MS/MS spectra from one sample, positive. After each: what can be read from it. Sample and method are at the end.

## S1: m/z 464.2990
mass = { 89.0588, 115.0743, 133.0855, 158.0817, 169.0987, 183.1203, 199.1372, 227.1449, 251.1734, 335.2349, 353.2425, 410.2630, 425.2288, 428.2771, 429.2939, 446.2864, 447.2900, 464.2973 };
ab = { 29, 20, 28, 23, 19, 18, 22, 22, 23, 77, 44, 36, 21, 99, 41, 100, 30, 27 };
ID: Ion formula C26H42NO6+; adduct and structure open. Class: Steroids and steroid derivatives. Observed at 239 s.
Structure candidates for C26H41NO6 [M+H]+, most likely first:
  0.39 7-oxo-glycodeoxycholate, CC(CCC(=O)NCC(=O)O)C1CCC2C3C(=O)CC4CC(O)CCC4(C)C3CC(O)C12C
  0.61 not listed
Peaks:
  115.0743 = C6H11O2+
  335.2349 = C24H31O+
  353.2425 = C24H33O2+
  428.2771 = C26H38NO4+
  446.2864 = C26H40NO5+
  464.2973 = C26H42NO6+ precursor

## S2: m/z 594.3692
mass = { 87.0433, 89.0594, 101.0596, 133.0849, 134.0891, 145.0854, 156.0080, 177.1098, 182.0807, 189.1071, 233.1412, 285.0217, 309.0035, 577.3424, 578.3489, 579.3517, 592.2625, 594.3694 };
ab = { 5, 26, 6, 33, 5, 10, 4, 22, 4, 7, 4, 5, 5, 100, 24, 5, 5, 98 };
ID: C25H56NO14+; most likely C25H52O14 as [M+NH4]+. No structure assigned. Class: Glycerolipids. Observed at 167 s.
Structure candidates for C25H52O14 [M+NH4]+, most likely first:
  0.06 OCCOCCOCCOCCOCCOCCOCC(O)COCCOCCOCCOCCOCCO (in silico)
  0.04 OCCOCCOCCOCCOCCOCCOCCOCC(O)COCCOCCOCCOCCO (in silico)
  0.90 not listed
Peaks:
  87.0433 = C4H7O2+
  89.0594 = C4H9O2+
  101.0596 = C5H9O2+
  133.0849 = C6H13O3+
  145.0854 = C7H13O3+
  177.1098 = C8H17O4+
  182.0807 = C9H12NO3+
  577.3424 = C25H53O14+
  594.3694 = C25H56NO14+ precursor

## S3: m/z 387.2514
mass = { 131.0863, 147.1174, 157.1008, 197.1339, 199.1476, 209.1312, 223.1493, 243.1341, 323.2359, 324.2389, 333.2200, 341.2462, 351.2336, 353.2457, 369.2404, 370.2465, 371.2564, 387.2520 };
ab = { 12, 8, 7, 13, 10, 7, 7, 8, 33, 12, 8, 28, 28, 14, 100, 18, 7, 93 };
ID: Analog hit: Dehydrocholic acid | CC(CCC(=O)O)C1CCC2C3C(=O)CC4CC(=O)CCC4(C)C3CC(=O)C12C | [M+H-H2O]+ | delta +2.0157 | +H2. Ion formula C24H35O4+. Treat the relationship as a lead only. Observed at 241 s.
Peaks:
  147.1174 = C11H15+
  157.1008 = C12H13+
  199.1476 = C15H19+
  209.1312 = C16H17+
  323.2359 = C23H31O+
  333.2200 = C24H29O+
  341.2462 = C23H33O2+
  369.2404 = C24H33O3+
  387.2520 = C24H35O4+ precursor

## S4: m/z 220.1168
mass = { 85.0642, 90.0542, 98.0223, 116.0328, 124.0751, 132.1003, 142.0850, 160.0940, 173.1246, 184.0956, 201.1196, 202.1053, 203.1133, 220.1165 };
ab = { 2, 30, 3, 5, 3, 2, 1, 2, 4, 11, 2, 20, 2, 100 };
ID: C9H17NO5, seen as [M+H]+. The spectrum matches pantothenic acid, CC(C)(CO)C(O)C(=O)NCCC(=O)O (MSI level 2). Observed at 49 s.
Peaks:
  85.0642 = C5H9O+
  90.0542 = C3H8NO2+
  98.0223 = C4H4NO2+
  116.0328 = C4H6NO3+
  124.0751 = C7H10NO+
  142.0850 = C7H12NO2+
  184.0956 = C9H14NO3+
  202.1053 = C9H16NO4+
  220.1165 = C9H18NO5+ precursor

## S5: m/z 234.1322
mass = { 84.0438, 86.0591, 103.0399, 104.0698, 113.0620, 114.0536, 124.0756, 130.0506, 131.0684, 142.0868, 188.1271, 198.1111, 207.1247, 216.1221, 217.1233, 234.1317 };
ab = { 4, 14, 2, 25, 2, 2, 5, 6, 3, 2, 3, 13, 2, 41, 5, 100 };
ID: Ion formula C10H20NO5+; adduct and structure open. Observed at 110 s.
Peaks:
  84.0438 = C4H6NO+
  86.0591 = C4H8NO+
  104.0698 = C4H10NO2+
  114.0536 = C5H8NO2+
  124.0756 = C7H10NO+
  131.0684 = C6H11O3+
  142.0868 = C7H12NO2+
  188.1271 = C9H18NO3+
  198.1111 = C10H16NO3+
  216.1221 = C10H18NO4+
  234.1317 = C10H20NO5+ precursor

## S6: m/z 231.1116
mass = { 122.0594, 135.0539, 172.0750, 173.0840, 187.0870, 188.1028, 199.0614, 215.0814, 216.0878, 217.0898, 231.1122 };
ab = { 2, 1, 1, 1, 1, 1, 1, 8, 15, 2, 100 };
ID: C13H15N2O2+; most likely C13H14N2O2 as [M+H]+. No structure assigned. Observed at 209 s.
Peaks:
  122.0594 = C7H8NO+
  135.0539 = C7H7N2O+
  172.0750 = C11H10NO+
  187.0870 = C11H11N2O+
  215.0814 = C12H11N2O2+
  231.1122 = C13H15N2O2+ precursor

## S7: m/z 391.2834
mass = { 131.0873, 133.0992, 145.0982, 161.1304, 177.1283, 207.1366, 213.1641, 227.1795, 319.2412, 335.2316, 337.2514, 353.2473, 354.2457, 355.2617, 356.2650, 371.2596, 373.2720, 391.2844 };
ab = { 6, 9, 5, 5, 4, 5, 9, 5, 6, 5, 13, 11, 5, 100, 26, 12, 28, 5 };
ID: Ion formula C24H39O4+; adduct and structure open. Class: Steroids and steroid derivatives. Observed at 245 s.
Peaks:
  133.0992 = C10H13+
  161.1304 = C12H17+
  207.1366 = C13H19O2+
  213.1641 = C16H21+
  227.1795 = C17H23+
  319.2412 = C24H31+
  337.2514 = C24H33O+
  355.2617 = C24H35O2+
  373.2720 = C24H37O3+
  391.2844 = C24H39O4+ precursor

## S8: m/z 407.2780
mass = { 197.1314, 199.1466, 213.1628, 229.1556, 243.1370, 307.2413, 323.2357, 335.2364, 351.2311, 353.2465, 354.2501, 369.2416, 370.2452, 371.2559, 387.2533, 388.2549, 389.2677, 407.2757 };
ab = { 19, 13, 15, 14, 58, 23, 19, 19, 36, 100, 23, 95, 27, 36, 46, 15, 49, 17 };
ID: Ion formula C24H39O5+; adduct and structure open. Class: Steroids and steroid derivatives. Observed at 262 s.
Peaks:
  197.1314 = C15H17+
  199.1466 = C15H19+
  213.1628 = C16H21+
  229.1556 = C16H21O+
  307.2413 = C23H31+
  323.2357 = C23H31O+
  335.2364 = C24H31O+
  353.2465 = C24H33O2+
  371.2559 = C24H35O3+
  389.2677 = C24H37O4+
  407.2757 = C24H39O5+ precursor

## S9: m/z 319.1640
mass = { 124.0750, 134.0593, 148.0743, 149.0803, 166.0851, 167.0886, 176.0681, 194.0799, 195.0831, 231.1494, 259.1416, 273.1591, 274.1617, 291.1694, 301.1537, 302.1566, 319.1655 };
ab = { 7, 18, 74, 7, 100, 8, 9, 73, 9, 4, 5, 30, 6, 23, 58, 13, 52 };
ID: C17H23N2O4+; most likely C17H22N2O4 as [M+H]+. No structure assigned. Observed at 202 s.
Peaks:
  124.0750 = C7H10NO+
  134.0593 = C8H8NO+
  148.0743 = C9H10NO+
  166.0851 = C9H12NO2+
  176.0681 = C10H10NO2+
  194.0799 = C10H12NO3+
  231.1494 = C14H19N2O+
  259.1416 = C15H19N2O2+
  273.1591 = C16H21N2O2+
  291.1694 = C16H23N2O3+
  301.1537 = C17H21N2O3+
  319.1655 = C17H23N2O4+ precursor

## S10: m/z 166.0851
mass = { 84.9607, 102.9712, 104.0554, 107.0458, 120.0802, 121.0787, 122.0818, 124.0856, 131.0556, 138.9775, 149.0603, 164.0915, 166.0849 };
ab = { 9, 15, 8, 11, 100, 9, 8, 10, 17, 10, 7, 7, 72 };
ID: C9H12NO2+; most likely C9H11NO2 as [M+H]+. No structure assigned. Observed at 146 s.
Structure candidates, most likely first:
  0.09 Cinnamic acid, O=C(O)C=Cc1ccccc1 as [M+NH4]+
  0.07 Phenylalanine, NC(Cc1ccccc1)C(=O)O as [M+H]+
  0.84 not listed
Peaks:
  120.0802 = C8H10N+
  166.0849 = C9H12NO2+ precursor

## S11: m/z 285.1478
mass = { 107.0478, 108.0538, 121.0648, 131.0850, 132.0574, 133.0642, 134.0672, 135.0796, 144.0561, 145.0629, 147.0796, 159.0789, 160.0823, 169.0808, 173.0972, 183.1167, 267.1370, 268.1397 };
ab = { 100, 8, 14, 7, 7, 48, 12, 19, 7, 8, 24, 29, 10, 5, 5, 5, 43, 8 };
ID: Ion formula C18H21O3+; adduct and structure open. Observed at 210 s.
Peaks:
  107.0478 = C7H7O+
  121.0648 = C8H9O+
  131.0850 = C10H11+
  133.0642 = C9H9O+
  135.0796 = C9H11O+
  145.0629 = C10H9O+
  147.0796 = C10H11O+
  159.0789 = C11H11O+
  183.1167 = C14H15+
  267.1370 = C18H19O2+

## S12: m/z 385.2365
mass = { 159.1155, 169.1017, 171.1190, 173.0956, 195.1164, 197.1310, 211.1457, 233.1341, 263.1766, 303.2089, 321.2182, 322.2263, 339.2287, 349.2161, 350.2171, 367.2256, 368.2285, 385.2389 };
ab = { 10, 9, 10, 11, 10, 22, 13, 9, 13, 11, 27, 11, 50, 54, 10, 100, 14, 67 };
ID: Ion formula C24H33O4+; adduct and structure open. Class: Steroids and steroid derivatives. Observed at 254 s.
Peaks:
  159.1155 = C12H15+
  169.1017 = C13H13+
  173.0956 = C12H13O+
  195.1164 = C15H15+
  197.1310 = C15H17+
  211.1457 = C16H19+
  263.1766 = C20H23+
  303.2089 = C23H27+
  321.2182 = C23H29O+
  339.2287 = C23H31O2+
  349.2161 = C24H29O2+
  367.2256 = C24H31O3+
  385.2389 = C24H33O4+ precursor

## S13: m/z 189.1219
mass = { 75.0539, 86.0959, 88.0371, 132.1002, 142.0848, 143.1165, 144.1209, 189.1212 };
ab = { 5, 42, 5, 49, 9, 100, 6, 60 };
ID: C8H17N2O3+; most likely C8H16N2O3 as [M+H]+. No structure assigned. Class: Carboxylic acids and derivatives. Observed at 53 s.
Structure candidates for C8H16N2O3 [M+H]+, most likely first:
  0.17 Gly-Ile, CCC(C)C(NC(=O)CN)C(=O)O
  0.83 not listed
Peaks:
  75.0539 = C2H7N2O+
  86.0959 = C5H12N+
  132.1002 = C6H14NO2+
  142.0848 = C7H12NO2+
  143.1165 = C7H15N2O+
  189.1212 = C8H17N2O3+ precursor

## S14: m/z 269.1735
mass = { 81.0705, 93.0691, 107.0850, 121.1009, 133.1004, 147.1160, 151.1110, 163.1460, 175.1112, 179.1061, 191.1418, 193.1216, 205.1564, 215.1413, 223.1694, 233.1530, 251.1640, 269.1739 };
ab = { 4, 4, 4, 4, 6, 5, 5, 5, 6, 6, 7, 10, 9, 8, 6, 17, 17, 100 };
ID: Level 3: related to the [M+H]+ ion of 14-Hydroxy-Parthenolide, C=C1C(=O)OC2C1CCC(CO)=CCCC1(C)OC21, with +H4 (+4.0313 Da). That gives C15H24O4 ([M+H]+). Treat the relationship as a lead only. Observed at 146 s.
Peaks:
  81.0705 = C6H9+
  93.0691 = C7H9+
  107.0850 = C8H11+
  121.1009 = C9H13+
  133.1004 = C10H13+
  147.1160 = C11H15+
  151.1110 = C10H15O+
  163.1460 = C12H19+
  175.1112 = C12H15O+
  191.1418 = C13H19O+
  193.1216 = C12H17O2+
  205.1564 = C14H21O+
  215.1413 = C15H19O+
  223.1694 = C14H23O2+
  233.1530 = C15H21O2+
  251.1640 = C15H23O3+
  269.1739 = C15H25O4+ precursor

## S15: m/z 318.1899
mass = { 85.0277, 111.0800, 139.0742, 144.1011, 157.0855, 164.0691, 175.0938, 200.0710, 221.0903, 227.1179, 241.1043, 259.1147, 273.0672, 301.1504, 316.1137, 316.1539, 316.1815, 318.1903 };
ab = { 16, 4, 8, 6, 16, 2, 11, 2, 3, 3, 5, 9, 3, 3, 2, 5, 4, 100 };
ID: CAR 8:1;O2, C15H27NO6, [M+H]+; acylcarnitine by its class-specific fragments. Observed at 147 s.
Peaks:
  85.0277 = C4H5O2+
  111.0800 = C7H11O+
  139.0742 = C8H11O2+
  144.1011 = C7H14NO2+
  157.0855 = C8H13O3+
  164.0691 = C9H10NO2+
  241.1043 = C12H17O5+
  259.1147 = C12H19O6+
  318.1903 = C15H28NO6+ precursor

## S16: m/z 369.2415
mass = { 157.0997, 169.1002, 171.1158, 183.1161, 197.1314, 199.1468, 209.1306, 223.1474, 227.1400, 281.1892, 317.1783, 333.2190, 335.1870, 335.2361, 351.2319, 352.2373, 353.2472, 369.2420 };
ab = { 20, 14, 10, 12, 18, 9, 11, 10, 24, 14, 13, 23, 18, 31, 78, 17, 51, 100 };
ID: Best ion formula, uncertain: C24H33O3+. Class: Steroids and steroid derivatives. Observed at 260 s.
Peaks:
  157.0997 = C12H13+
  169.1002 = C13H13+
  171.1158 = C13H15+
  183.1161 = C14H15+
  197.1314 = C15H17+
  199.1468 = C15H19+
  209.1306 = C16H17+
  223.1474 = C17H19+
  227.1400 = C16H19O+
  281.1892 = C20H25O+
  333.2190 = C24H29O+
  351.2319 = C24H31O2+
  369.2420 = C24H33O3+ precursor

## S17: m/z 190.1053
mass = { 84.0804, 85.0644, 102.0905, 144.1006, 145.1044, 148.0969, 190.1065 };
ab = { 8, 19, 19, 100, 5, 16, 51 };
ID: Ion formula C8H16NO4+; adduct and structure open. Observed at 37 s.
Peaks:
  84.0804 = C5H10N+
  85.0644 = C5H9O+
  102.0905 = C5H12NO+
  144.1006 = C7H14NO2+
  148.0969 = C6H14NO3+
  190.1065 = C8H16NO4+ precursor

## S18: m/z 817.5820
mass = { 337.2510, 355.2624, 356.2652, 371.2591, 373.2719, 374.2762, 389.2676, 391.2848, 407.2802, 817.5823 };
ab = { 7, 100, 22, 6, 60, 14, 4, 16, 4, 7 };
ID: Ion formula C48H81O10+; adduct and structure open. Class: Steroids and steroid derivatives. Observed at 244 s.
Structure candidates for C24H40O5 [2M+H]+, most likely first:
  0.30 cholic acid, CC(CCC(=O)O)C1CCC2C3C(O)CC4CC(O)CCC4(C)C3CC(O)C12C
  0.70 not listed
Peaks:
  337.2510 = C24H33O+
  355.2624 = C24H35O2+
  371.2591 = C24H35O3+
  373.2719 = C24H37O3+
  389.2676 = C24H37O4+
  391.2848 = C24H39O4+
  407.2802 = C24H39O5+
  817.5823 = C48H81O10+ precursor

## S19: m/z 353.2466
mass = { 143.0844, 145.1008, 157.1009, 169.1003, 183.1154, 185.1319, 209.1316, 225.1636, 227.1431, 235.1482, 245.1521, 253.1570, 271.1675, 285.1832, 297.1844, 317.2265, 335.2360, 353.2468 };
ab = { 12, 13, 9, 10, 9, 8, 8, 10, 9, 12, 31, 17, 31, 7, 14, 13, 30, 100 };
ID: Ion formula C24H33O2+; adduct and structure open. Possibly formed in the source. Observed at 261 s.
Peaks:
  143.0844 = C11H11+
  145.1008 = C11H13+
  157.1009 = C12H13+
  169.1003 = C13H13+
  183.1154 = C14H15+
  185.1319 = C14H17+
  209.1316 = C16H17+
  225.1636 = C17H21+
  227.1431 = C16H19O+
  235.1482 = C18H19+
  245.1521 = C16H21O2+
  253.1570 = C18H21O+
  271.1675 = C18H23O2+
  285.1832 = C19H25O2+
  297.1844 = C20H25O2+
  317.2265 = C24H29+
  335.2360 = C24H31O+
  353.2468 = C24H33O2+ precursor

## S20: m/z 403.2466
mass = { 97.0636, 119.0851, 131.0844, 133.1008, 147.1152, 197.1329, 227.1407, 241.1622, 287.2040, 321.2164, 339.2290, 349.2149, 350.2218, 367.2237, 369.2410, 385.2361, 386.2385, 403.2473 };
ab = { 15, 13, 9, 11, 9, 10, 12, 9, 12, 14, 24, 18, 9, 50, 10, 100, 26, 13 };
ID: Formula C24H34O5, ion [M+H]+. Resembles Dehydrocholic acid (CC(CCC(=O)O)C1CCC2C3C(=O)CC4CC(=O)CCC4(C)C3CC(=O)C12C) but not peak for peak; possibly an isomer. Belongs to Steroids and steroid derivatives. Observed at 232 s.
Peaks:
  119.0851 = C9H11+
  131.0844 = C10H11+
  133.1008 = C10H13+
  147.1152 = C11H15+
  197.1329 = C15H17+
  339.2290 = C23H31O2+
  349.2149 = C24H29O2+
  367.2237 = C24H31O3+
  385.2361 = C24H33O4+
  403.2473 = C24H35O5+ precursor

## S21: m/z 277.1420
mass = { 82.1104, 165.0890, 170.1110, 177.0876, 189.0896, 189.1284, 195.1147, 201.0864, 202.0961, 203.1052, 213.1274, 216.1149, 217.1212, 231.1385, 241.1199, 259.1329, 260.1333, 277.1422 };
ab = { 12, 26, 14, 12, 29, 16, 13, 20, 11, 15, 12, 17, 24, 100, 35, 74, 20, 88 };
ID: Ion formula C16H21O4+; adduct and structure open. Observed at 236 s.
Structure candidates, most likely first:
  0.09 Cc1c(C)c(O)c(C=CC2(C)CCC(=O)O2)c(C)c1O as [M+H]+
  0.07 Tocopheronic acid, CC1=C(C)C(=O)C(CCC(C)(O)CCC(=O)O)=C(C)C1=O as [M+H-H2O]+
  0.05 CC1=C2CC3(C)C(=CC(O)C(O)C3C)C(C)=C2OC1=O as [M+H]+
  0.79 not listed
Peaks:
  165.0890 = C10H13O2+
  189.0896 = C12H13O2+
  195.1147 = C15H15+
  203.1052 = C13H15O2+
  213.1274 = C15H17O+
  217.1212 = C14H17O2+
  231.1385 = C15H19O2+
  241.1199 = C16H17O2+
  259.1329 = C16H19O3+
  277.1422 = C16H21O4+ precursor

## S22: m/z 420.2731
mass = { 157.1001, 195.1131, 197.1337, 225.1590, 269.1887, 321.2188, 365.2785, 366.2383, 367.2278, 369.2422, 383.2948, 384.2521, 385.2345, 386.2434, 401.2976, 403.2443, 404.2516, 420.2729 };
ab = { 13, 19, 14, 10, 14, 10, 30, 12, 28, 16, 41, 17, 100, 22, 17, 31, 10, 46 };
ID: C24H38NO5+; most likely C24H34O5 as [M+NH4]+. No structure assigned. Observed at 255 s.
Peaks:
  157.1001 = C12H13+
  269.1887 = C19H25O+
  321.2188 = C23H29O+
  367.2278 = C24H31O3+
  384.2521 = C24H34NO3+
  385.2345 = C24H33O4+
  403.2443 = C24H35O5+
  420.2729 = C24H38NO5+ precursor

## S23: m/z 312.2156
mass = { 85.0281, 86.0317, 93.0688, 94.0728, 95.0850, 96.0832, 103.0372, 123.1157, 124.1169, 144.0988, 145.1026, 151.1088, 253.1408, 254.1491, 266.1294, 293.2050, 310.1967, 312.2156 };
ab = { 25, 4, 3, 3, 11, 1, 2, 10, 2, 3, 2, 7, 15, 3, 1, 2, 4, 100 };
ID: Ion formula C17H30NO4+; adduct and structure open. Class: Fatty Acyls. Observed at 220 s.
Peaks:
  85.0281 = C4H5O2+
  93.0688 = C7H9+
  95.0850 = C7H11+
  103.0372 = C4H7O3+
  123.1157 = C9H15+
  253.1408 = C14H21O4+
  312.2156 = C17H30NO4+ precursor

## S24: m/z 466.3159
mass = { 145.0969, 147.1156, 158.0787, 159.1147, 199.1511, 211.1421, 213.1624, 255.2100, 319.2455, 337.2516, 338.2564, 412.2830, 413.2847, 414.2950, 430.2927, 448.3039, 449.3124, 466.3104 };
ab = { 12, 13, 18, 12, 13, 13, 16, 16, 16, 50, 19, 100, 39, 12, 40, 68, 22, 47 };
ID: Formula C26H43NO6, ion [M+H]+. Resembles glycocholic acid (CC(CCC(=O)NCC(=O)O)C1CCC2C3C(O)CC4CC(O)CCC4(C)C3CC(O)C12C) but not peak for peak; possibly an isomer. Observed at 231 s.
Peaks:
  159.1147 = C12H15+
  213.1624 = C16H21+
  319.2455 = C17H35O5+
  337.2516 = C24H33O+
  412.2830 = C26H38NO3+
  430.2927 = C26H40NO4+
  448.3039 = C26H42NO5+
  466.3104 = C26H44NO6+ precursor

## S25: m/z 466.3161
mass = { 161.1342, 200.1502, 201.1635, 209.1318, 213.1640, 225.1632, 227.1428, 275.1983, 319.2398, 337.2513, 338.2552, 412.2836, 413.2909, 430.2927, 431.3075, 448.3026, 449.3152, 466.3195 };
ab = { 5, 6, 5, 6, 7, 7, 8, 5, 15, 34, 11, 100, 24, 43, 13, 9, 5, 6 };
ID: Tentative: glycocholic acid (C26H43NO6, [M+H]+), CC(CCC(=O)NCC(=O)O)C1CCC2C3C(O)CC4CC(O)CCC4(C)C3CC(O)C12C, or a close isomer. (Lipids and lipid-like molecules > Steroids and steroid derivatives). Observed at 255 s.
Peaks:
  201.1635 = C15H21+
  209.1318 = C16H17+
  213.1640 = C16H21+
  225.1632 = C17H21+
  227.1428 = C16H19O+
  319.2398 = C24H31+
  337.2513 = C24H33O+
  412.2836 = C26H38NO3+
  430.2927 = C26H40NO4+
  448.3026 = C26H42NO5+

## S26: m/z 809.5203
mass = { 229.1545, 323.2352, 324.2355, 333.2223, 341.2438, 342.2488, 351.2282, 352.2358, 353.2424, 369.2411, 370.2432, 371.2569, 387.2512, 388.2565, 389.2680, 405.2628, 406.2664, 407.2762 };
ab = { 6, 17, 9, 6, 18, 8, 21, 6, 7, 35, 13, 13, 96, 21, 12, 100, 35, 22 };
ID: Ion formula C48H73O10+; adduct and structure open. Observed at 238 s.
Peaks:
  323.2352 = C23H31O+
  333.2223 = C24H29O+
  341.2438 = C23H33O2+
  351.2282 = C24H31O2+
  369.2411 = C24H33O3+
  371.2569 = C24H35O3+
  387.2512 = C24H35O4+
  389.2680 = C24H37O4+
  405.2628 = C24H37O5+
  407.2762 = C24H39O5+

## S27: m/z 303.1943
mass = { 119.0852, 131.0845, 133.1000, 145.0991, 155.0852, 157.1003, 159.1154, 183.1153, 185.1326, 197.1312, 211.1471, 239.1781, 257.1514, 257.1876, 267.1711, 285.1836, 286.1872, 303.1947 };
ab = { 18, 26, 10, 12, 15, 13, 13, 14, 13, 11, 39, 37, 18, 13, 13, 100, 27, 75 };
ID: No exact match. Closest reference: 3-alpha-7-beta-12-keto, CC(CCC(=O)O)C1CCC2C3C(O)CC4CC(O)CCC4(C)C3CC(=O)C12C ([M+H-2H2O]+ 371.2581), shifted by -68.0626 (-C5H8). Ion formula C19H27O3+. The scaffold is a hypothesis. Observed at 197 s.
Peaks:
  119.0852 = C9H11+
  131.0845 = C10H11+
  133.1000 = C10H13+
  145.0991 = C11H13+
  155.0852 = C12H11+
  157.1003 = C12H13+
  159.1154 = C12H15+
  183.1153 = C14H15+
  185.1326 = C14H17+
  197.1312 = C15H17+
  211.1471 = C16H19+
  239.1781 = C18H23+
  257.1514 = C17H21O2+
  257.1876 = C18H25O+
  267.1711 = C19H23O+
  285.1836 = C19H25O2+
  303.1947 = C19H27O3+ precursor

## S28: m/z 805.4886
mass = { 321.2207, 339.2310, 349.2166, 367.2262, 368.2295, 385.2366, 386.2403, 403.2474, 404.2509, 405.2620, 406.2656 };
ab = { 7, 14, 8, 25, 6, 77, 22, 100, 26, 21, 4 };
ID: Ion formula C48H69O10+; adduct and structure open. Observed at 253 s.
Peaks:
  321.2207 = C23H29O+
  339.2310 = C23H31O2+
  349.2166 = C24H29O2+
  367.2262 = C24H31O3+
  385.2366 = C24H33O4+
  403.2474 = C24H35O5+
  405.2620 = C24H37O5+

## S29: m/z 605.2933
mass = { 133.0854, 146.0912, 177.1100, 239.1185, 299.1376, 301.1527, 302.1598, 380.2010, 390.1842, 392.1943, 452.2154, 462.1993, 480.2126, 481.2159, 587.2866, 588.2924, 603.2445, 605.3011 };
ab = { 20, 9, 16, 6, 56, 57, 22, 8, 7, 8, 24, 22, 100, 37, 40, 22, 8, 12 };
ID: C33H41N4O7+; most likely C33H40N4O7 as [M+H]+. No structure assigned. Observed at 258 s.
Peaks:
  146.0912 = C5H12N3O2+
  239.1185 = C15H15N2O+
  299.1376 = C17H19N2O3+
  301.1527 = C17H21N2O3+
  302.1598 = C14H24NO6+
  380.2010 = C27H26NO+
  392.1943 = C23H26N3O3+
  452.2154 = C25H30N3O5+
  462.1993 = C26H28N3O5+
  587.2866 = C33H39N4O6+

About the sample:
Organism: Homo sapiens
Mass spectrometer: maXis
Preparation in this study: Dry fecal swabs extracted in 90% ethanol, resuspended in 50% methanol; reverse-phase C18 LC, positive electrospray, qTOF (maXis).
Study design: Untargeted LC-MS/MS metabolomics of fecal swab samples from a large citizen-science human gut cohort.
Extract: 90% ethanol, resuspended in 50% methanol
Material: feces
Clinical group: unhealthy (not otherwise specified)
Dataset: AmericanGut3K dataset
MassIVE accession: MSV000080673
